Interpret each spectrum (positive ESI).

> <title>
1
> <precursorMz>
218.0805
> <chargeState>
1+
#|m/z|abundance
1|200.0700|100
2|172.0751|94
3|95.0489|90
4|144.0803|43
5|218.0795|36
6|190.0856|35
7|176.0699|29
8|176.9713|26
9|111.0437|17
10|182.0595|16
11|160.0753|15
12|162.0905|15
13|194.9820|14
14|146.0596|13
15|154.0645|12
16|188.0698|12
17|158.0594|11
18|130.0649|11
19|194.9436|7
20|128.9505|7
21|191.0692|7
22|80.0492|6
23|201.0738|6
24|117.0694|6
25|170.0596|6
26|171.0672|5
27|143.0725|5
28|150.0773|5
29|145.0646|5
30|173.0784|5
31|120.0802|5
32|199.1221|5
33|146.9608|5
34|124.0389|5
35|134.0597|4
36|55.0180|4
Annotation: Composition C12H12NO3+; not identified further. Observed at 164 s.
Peak formulas, by exact mass: 55.0180 C3H3O+; 80.0492 C5H6N+; 95.0489 C6H7O+; 111.0437 C6H7O2+; 117.0694 C9H9+; 120.0802 C8H10N+ (C4H2O3 lost); 124.0389 C6H6NO2+ (C6H6O lost); 130.0649 C9H8N+ (C3H4O3 lost); 134.0597 C8H8NO+ (C4H4O2 lost); 144.0803 C10H10N+ (C2H2O3 lost); 145.0646 C10H9O+ (C2H3NO2 lost); 146.0596 C9H8NO+ (C3H4O2 lost); 154.0645 C11H8N+ (CH2O2 + H2O lost); 158.0594 C10H8NO+ (C2H4O2 lost); 160.0753 C10H10NO+ (C2H2O2 lost); 162.0905 C10H12NO+ (C2O2 lost); 170.0596 C11H8NO+ (CH4O2 lost); 172.0751 C11H10NO+ (CH2O2 lost); 176.0699 C10H10NO2+ (C2H2O lost); 182.0595 C12H8NO+ (2 H2O lost); 188.0698 C11H10NO2+ (CH2O lost); 190.0856 C11H12NO2+ (CO lost); 191.0692 C11H11O3+ (HCN lost); 200.0700 C12H10NO2+ (H2O lost); 218.0795 C12H12NO3+ precursor
Ranked candidates for C12H13NO4 [M+H-H2O]+: O=Cc1ccc(CO)n1Cc1ccc(CO)o1 30%; none of these 70%

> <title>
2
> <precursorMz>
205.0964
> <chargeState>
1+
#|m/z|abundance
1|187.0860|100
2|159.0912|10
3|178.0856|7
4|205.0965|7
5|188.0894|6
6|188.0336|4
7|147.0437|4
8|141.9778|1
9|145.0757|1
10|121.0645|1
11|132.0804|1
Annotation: Likely formula C11H12N2O2 ([M+H]+, ion C11H13N2O2+). Observed at 165 s.
Peak formulas, by exact mass: 159.0912 C10H11N2+ (CH2O2 lost); 178.0856 C10H12NO2+ (HCN lost); 187.0860 C11H11N2O+ (H2O lost); 205.0965 C11H13N2O2+ precursor
Ranked candidates for C11H12N2O2 [M+H]+: 4-(1H-benzimidazol-2-yl)butanoic acid, O=C(O)CCCc1nc2ccccc2[nH]1 21%; none of these 79%

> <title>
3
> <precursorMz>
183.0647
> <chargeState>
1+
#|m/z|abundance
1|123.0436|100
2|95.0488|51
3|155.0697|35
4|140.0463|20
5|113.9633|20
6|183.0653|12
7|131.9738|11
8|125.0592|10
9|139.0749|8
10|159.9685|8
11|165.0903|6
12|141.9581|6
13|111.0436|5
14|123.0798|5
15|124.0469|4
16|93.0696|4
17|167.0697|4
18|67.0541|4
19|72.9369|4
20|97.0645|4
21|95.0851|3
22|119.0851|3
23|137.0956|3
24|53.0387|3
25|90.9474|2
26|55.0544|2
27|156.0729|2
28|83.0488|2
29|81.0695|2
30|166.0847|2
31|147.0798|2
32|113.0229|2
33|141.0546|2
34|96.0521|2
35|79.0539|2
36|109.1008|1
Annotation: Likely formula C9H10O4 ([M+H]+, ion C9H11O4+). Observed at 166 s.
Peak formulas, by exact mass: 93.0696 C7H9+ (C2H2O4 lost); 95.0488 C6H7O+ (C3H4O3 lost); 111.0436 C6H7O2+ (C3H4O2 lost); 123.0436 C7H7O2+ (C2H4O2 lost); 125.0592 C7H9O2+ (C2H2O2 lost); 139.0749 C8H11O2+ (CO2 lost); 140.0463 C7H8O3+•; 155.0697 C8H11O3+ (CO lost); 183.0653 C9H11O4+ precursor
Ranked candidates for C9H10O4 [M+H]+: Syringaldehyde, COc1cc(C=O)cc(OC)c1O 28%; 5-hydroxy-2,4-dimethoxybenzaldehyde, COc1cc(OC)c(C=O)cc1O 3%; 4-hydroxy-2,5-dimethoxybenzaldehyde, COc1cc(C=O)c(OC)cc1O 3%; none of these 66%

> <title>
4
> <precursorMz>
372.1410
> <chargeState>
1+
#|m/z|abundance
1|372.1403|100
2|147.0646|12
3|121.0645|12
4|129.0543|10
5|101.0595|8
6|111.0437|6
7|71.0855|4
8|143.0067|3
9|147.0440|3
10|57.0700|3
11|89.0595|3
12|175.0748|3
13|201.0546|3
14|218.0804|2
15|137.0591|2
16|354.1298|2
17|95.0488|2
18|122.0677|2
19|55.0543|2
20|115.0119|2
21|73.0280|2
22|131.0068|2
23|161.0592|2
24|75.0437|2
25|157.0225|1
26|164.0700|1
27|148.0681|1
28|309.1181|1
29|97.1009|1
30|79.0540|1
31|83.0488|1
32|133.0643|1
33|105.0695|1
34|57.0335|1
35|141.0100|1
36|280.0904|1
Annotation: Composition C18H23NNaO6+; not identified further. This ion alone may not settle the call. Observed at 171 s.
Peak formulas, by exact mass: 55.0543 C4H7+; 57.0335 C3H5O+; 57.0700 C4H9+; 71.0855 C5H11+; 73.0280 C3H5O2+; 75.0437 C3H7O2+; 79.0540 C6H7+; 83.0488 C5H7O+; 89.0595 C4H9O2+; 95.0488 C6H7O+; 97.1009 C7H13+; 101.0595 C5H9O2+; 105.0695 C8H9+; 111.0437 C6H7O2+; 121.0645 C8H9O+; 129.0543 C6H9O3+; 133.0643 C9H9O+; 137.0591 C8H9O2+; 147.0440 C9H7O2+; 147.0646 C6H11O4+; 161.0592 C10H9O2+; 164.0700 C9H10NO2+; 175.0748 C11H11O2+; 201.0546 C12H9O3+; 218.0804 C12H12NO3+; 354.1298 C18H21NNaO5+ (H2O lost); 372.1403 C18H23NNaO6+ precursor

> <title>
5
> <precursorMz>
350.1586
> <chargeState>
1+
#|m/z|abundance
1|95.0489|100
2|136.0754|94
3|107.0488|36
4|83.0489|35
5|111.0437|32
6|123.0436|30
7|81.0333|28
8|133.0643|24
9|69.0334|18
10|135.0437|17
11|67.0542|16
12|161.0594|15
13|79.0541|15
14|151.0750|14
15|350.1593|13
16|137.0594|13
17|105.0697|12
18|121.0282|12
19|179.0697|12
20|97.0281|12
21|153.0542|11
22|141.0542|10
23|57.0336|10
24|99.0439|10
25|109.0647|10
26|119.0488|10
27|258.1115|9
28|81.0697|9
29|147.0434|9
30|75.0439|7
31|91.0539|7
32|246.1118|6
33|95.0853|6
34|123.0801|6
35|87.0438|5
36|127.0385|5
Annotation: Composition C18H24NO6+; not identified further. Observed at 171 s.
Peak formulas, by exact mass: 57.0336 C3H5O+; 67.0542 C5H7+; 69.0334 C4H5O+; 75.0439 C3H7O2+; 79.0541 C6H7+; 81.0333 C5H5O+; 81.0697 C6H9+; 83.0489 C5H7O+; 87.0438 C4H7O2+; 91.0539 C7H7+; 95.0489 C6H7O+; 95.0853 C7H11+; 97.0281 C5H5O2+; 99.0439 C5H7O2+; 105.0697 C8H9+; 107.0488 C7H7O+; 109.0647 C7H9O+; 111.0437 C6H7O2+; 119.0488 C8H7O+; 121.0282 C7H5O2+; 123.0436 C7H7O2+; 123.0801 C8H11O+; 127.0385 C6H7O3+; 133.0643 C9H9O+; 135.0437 C8H7O2+; 136.0754 C8H10NO+; 137.0594 C8H9O2+; 141.0542 C7H9O3+; 147.0434 C9H7O2+; 151.0750 C9H11O2+; 153.0542 C8H9O3+; 161.0594 C10H9O2+; 179.0697 C10H11O3+; 246.1118 C14H16NO3+; 258.1115 C15H16NO3+ (C3H8O3 lost); 350.1593 C18H24NO6+ precursor

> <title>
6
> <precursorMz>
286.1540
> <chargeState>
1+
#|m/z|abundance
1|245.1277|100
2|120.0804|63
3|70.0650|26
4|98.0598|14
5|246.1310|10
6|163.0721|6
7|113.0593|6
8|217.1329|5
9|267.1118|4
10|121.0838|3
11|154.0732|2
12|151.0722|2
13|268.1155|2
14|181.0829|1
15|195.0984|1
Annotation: Best ion formula, uncertain: C16H20N3O2+. Observed at 187 s.
Peak formulas, by exact mass: 70.0650 C4H8N+; 98.0598 C5H8NO+; 113.0593 C6H9O2+; 120.0804 C8H10N+; 217.1329 C13H17N2O+ (C3H3NO lost); 245.1277 C14H17N2O2+ (C2H3N lost)

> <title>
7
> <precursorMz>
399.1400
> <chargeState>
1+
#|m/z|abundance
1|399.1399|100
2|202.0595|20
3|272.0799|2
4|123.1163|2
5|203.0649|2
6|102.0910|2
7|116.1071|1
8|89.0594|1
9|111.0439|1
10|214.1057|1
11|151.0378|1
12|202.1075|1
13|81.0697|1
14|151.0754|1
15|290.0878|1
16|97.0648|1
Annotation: Likely formula C20H24O7 ([M+Na]+, ion C20H24NaO7+). Observed at 193 s.
Peak formulas, by exact mass: 89.0594 C4H9O2+; 111.0439 C6H7O2+; 123.1163 C9H15+; 202.0595 C10H11NaO3+•; 399.1399 C20H24NaO7+ precursor
Ranked candidates for C20H24O7 [M+Na]+: COc1cc(C(O)C(CO)Oc2ccc(C=CCO)cc2OC)ccc1O 43%; none of these 57%

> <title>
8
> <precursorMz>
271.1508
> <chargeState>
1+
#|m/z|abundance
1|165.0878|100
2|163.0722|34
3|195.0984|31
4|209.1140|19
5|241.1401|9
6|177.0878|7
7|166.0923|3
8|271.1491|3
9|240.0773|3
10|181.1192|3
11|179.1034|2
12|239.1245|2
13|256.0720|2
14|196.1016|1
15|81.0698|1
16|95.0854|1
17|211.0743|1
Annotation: Composition C12H24NaO5+; not identified further. This ion alone may not settle the call. Observed at 200 s.
Peak formulas, by exact mass: 165.0878 C8H14NaO2+; 195.0984 C9H16NaO3+ (C3H8O2 lost); 209.1140 C10H18NaO3+ (C2H6O2 lost); 241.1401 C11H22NaO4+ (CH2O lost); 271.1491 C12H24NaO5+ precursor

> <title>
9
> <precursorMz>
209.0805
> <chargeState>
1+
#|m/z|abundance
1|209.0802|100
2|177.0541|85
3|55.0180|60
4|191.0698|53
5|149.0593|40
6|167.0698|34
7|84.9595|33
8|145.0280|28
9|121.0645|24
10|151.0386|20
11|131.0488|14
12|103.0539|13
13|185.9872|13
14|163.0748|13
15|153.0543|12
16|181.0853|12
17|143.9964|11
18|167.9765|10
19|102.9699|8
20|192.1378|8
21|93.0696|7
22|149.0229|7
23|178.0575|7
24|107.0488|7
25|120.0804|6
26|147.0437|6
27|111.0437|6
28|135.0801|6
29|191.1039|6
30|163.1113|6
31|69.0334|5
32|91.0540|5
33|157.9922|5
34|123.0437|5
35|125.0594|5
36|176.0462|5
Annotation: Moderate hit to Sinapaldehyde, c1(OC)cc(C=CC=O)cc(OC)c1O; C11H12O4 as [M+H]+. The formula is firmer than the structure. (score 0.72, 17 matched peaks). Observed at 204 s.
Peak formulas, by exact mass: 55.0180 C3H3O+; 91.0540 C7H7+; 93.0696 C7H9+; 103.0539 C8H7+; 107.0488 C7H7O+; 121.0645 C8H9O+ (C3H4O3 lost); 131.0488 C9H7O+ (C2H6O3 lost); 145.0280 C9H5O2+ (C2H8O2 lost); 147.0437 C9H7O2+ (C2H6O2 lost); 149.0593 C9H9O2+ (C2H4O2 lost); 153.0543 C8H9O3+ (C3H4O lost); 177.0541 C10H9O3+ (CH4O lost); 191.0698 C11H11O3+ (H2O lost); 209.0802 C11H13O4+ precursor

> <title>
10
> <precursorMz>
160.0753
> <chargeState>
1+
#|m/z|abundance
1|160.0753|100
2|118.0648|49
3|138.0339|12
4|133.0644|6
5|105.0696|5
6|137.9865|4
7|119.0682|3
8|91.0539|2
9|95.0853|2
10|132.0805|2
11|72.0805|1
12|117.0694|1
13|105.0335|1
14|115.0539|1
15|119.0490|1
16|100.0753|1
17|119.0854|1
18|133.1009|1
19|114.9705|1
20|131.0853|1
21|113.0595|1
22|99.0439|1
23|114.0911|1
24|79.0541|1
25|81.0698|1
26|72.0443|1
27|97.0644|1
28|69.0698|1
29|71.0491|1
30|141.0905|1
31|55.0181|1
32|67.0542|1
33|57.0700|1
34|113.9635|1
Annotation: Likely formula C10H9NO ([M+H]+, ion C10H10NO+). Observed at 204 s.
Peak formulas, by exact mass: 91.0539 C7H7+ (C3H3NO lost); 105.0696 C8H9+ (C2HNO lost); 118.0648 C8H8N+ (C2H2O lost); 133.0644 C9H9O+ (HCN lost); 160.0753 C10H10NO+ precursor
Ranked candidates for C10H9NO [M+H]+: 3-oxo-2-phenylbutanenitrile, CC(=O)C(C#N)c1ccccc1 27%; none of these 73%

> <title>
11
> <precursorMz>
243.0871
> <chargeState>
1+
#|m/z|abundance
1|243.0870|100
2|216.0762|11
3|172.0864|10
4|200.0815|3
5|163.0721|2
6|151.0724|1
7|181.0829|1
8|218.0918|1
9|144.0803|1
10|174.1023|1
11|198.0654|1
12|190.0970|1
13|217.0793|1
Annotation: lumichrome, C12H10N4O2, [M+H]+, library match (level 2). SMILES Cc1cc2nc3nc(O)nc(O)c3nc2cc1C. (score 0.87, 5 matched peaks). Observed at 207 s.
Peak formulas, by exact mass: 172.0864 C10H10N3+ (C2HNO2 lost); 198.0654 C11H8N3O+ (CH3NO lost); 200.0815 C11H10N3O+ (HNCO lost); 216.0762 C11H10N3O2+ (HCN lost); 243.0870 C12H11N4O2+ precursor

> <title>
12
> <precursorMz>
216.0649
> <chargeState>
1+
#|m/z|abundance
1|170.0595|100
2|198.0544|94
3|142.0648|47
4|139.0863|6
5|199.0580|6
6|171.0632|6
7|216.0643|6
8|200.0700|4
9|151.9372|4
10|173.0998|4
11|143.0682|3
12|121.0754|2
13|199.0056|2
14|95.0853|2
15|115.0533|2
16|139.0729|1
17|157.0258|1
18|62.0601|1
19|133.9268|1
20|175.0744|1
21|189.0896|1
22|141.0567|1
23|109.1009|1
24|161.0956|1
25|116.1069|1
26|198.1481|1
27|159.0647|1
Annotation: Likely formula C12H9NO3 ([M+H]+, ion C12H10NO3+). Observed at 214 s.
Peak formulas, by exact mass: 142.0648 C10H8N+ (C2H2O3 lost); 170.0595 C11H8NO+ (CH2O2 lost); 198.0544 C12H8NO2+ (H2O lost); 216.0643 C12H10NO3+ precursor

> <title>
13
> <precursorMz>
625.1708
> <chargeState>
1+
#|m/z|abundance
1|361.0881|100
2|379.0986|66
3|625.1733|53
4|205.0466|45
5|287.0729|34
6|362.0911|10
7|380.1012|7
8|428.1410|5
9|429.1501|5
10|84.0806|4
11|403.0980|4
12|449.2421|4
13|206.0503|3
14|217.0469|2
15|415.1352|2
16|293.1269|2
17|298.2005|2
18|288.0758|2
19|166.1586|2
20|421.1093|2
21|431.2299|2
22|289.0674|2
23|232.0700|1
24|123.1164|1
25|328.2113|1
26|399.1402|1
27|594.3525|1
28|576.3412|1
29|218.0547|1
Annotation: Likely formula C26H34O16 ([M+Na]+, ion C26H34NaO16+). Likely class: Cinnamic acids and derivatives. Observed at 215 s.
Peak formulas, by exact mass: 205.0466 C9H10NaO4+; 287.0729 C10H16NaO8+; 361.0881 C16H18NaO8+; 379.0986 C16H20NaO9+; 403.0980 C18H20NaO9+; 429.1501 C21H26NaO8+; 625.1733 C26H34NaO16+ precursor

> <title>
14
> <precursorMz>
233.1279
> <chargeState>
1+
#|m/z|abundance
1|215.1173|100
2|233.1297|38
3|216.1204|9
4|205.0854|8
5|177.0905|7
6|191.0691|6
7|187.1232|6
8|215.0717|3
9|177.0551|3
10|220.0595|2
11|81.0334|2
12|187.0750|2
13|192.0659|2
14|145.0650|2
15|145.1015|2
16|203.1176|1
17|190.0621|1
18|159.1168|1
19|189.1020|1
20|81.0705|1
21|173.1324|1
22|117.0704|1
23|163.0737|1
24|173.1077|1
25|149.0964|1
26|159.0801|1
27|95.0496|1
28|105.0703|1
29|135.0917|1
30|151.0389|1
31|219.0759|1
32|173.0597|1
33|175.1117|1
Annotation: Composition C13H17N2O2+; not identified further. Observed at 218 s.
Peak formulas, by exact mass: 177.0905 C11H13O2+ (C2H4N2 lost); 187.1232 C12H15N2+ (CH2O2 lost); 215.1173 C13H15N2O+ (H2O lost); 233.1297 C13H17N2O2+ precursor

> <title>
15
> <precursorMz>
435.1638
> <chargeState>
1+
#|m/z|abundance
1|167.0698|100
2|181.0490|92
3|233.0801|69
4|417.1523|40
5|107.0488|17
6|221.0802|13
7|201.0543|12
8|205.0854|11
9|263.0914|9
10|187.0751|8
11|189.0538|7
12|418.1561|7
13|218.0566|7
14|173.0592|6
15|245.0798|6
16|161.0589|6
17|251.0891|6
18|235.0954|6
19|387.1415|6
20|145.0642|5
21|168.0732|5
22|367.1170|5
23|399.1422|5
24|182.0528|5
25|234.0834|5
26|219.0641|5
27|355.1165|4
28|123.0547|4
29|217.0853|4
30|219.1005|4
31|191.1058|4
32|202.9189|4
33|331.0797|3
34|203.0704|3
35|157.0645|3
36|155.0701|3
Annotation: Likely formula C22H26O9 ([M+H]+, ion C22H27O9+). Observed at 221 s.
Peak formulas, by exact mass: 107.0488 C7H7O+; 145.0642 C10H9O+; 161.0589 C10H9O2+; 167.0698 C9H11O3+; 173.0592 C11H9O2+; 181.0490 C9H9O4+; 187.0751 C12H11O2+; 189.0538 C11H9O3+; 201.0543 C12H9O3+; 205.0854 C12H13O3+; 219.0641 C12H11O4+; 221.0802 C12H13O4+; 233.0801 C13H13O4+; 235.0954 C13H15O4+; 245.0798 C14H13O4+; 263.0914 C14H15O5+; 355.1165 C20H19O6+ (C2H8O3 lost); 367.1170 C21H19O6+ (CH8O3 lost); 387.1415 C21H23O7+ (CH4O2 lost); 399.1422 C22H23O7+ (2 H2O lost); 417.1523 C22H25O8+ (H2O lost)
Ranked candidates for C22H26O9 [M+H]+: Ciwujiatone, COc1cc(C(=O)C2COC(c3cc(OC)c(O)c(OC)c3)C2CO)cc(OC)c1O 45%; COc1cc(C2OCC3C2COC3(O)c2cc(OC)c(O)c(OC)c2)cc(OC)c1O (in silico) 3%; none of these 52%

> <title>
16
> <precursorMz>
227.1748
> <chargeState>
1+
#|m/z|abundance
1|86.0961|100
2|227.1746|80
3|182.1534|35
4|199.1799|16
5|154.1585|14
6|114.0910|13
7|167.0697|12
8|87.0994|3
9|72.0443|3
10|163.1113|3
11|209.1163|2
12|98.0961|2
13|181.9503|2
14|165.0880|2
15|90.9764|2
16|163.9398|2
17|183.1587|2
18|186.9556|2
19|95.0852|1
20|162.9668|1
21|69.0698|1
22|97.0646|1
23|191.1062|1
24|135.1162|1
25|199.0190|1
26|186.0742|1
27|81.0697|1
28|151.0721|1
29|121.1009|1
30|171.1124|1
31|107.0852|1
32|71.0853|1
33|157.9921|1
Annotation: Composition C12H23N2O2+; not identified further. Observed at 227 s.
Peak formulas, by exact mass: 86.0961 C5H12N+; 114.0910 C6H12NO+; 154.1585 C10H20N+ (C2H3NO2 lost); 182.1534 C11H20NO+ (CH3NO lost); 199.1799 C11H23N2O+ (CO lost); 227.1746 C12H23N2O2+ precursor

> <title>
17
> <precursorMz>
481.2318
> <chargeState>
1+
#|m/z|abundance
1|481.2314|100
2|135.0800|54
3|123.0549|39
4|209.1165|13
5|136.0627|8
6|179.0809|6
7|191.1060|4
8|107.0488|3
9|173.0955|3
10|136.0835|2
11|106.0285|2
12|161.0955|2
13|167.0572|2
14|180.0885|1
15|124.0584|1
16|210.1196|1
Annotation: Composition C27H33N2O6+; not identified further. Likely class: Benzene and substituted derivatives. Observed at 228 s.
Peak formulas, by exact mass: 106.0285 C6H4NO+; 107.0488 C7H7O+; 123.0549 C6H7N2O+; 135.0800 C9H11O+; 136.0627 C7H8N2O+•; 173.0955 C12H13O+; 179.0809 C9H11N2O2+; 191.1060 C12H15O2+; 209.1165 C12H17O3+; 481.2314 C27H33N2O6+ precursor

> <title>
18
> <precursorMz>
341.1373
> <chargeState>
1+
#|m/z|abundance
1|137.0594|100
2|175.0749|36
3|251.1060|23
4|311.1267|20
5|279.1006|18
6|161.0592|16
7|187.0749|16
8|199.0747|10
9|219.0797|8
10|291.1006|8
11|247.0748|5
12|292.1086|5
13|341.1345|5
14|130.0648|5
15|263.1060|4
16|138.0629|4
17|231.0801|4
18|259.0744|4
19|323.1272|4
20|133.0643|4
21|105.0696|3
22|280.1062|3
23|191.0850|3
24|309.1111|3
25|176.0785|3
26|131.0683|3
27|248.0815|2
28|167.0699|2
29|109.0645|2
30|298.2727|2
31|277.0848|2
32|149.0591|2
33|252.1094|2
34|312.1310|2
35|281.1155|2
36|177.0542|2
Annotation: Composition C20H21O5+; not identified further. Observed at 228 s.
Peak formulas, by exact mass: 137.0594 C8H9O2+; 161.0592 C10H9O2+; 175.0749 C11H11O2+; 187.0749 C12H11O2+; 199.0747 C13H11O2+; 219.0797 C16H11O+; 247.0748 C17H11O2+ (C3H10O3 lost); 251.1060 C17H15O2+ (C3H6O3 lost); 263.1060 C18H15O2+ (C2H6O3 lost); 279.1006 C18H15O3+ (C2H6O2 lost); 291.1006 C19H15O3+ (CH6O2 lost); 311.1267 C19H19O4+ (CH2O lost); 341.1345 C20H21O5+ precursor

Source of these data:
MS platform: Q Exactive
Sample metadata: method: C18 reverse phase, positive ESI, Q Exactive; time: 3 weeks; run type: medium control; extract: ethyl acetate; material: fungal culture extract
Project: Chemical and Genetic Fungal Diversity
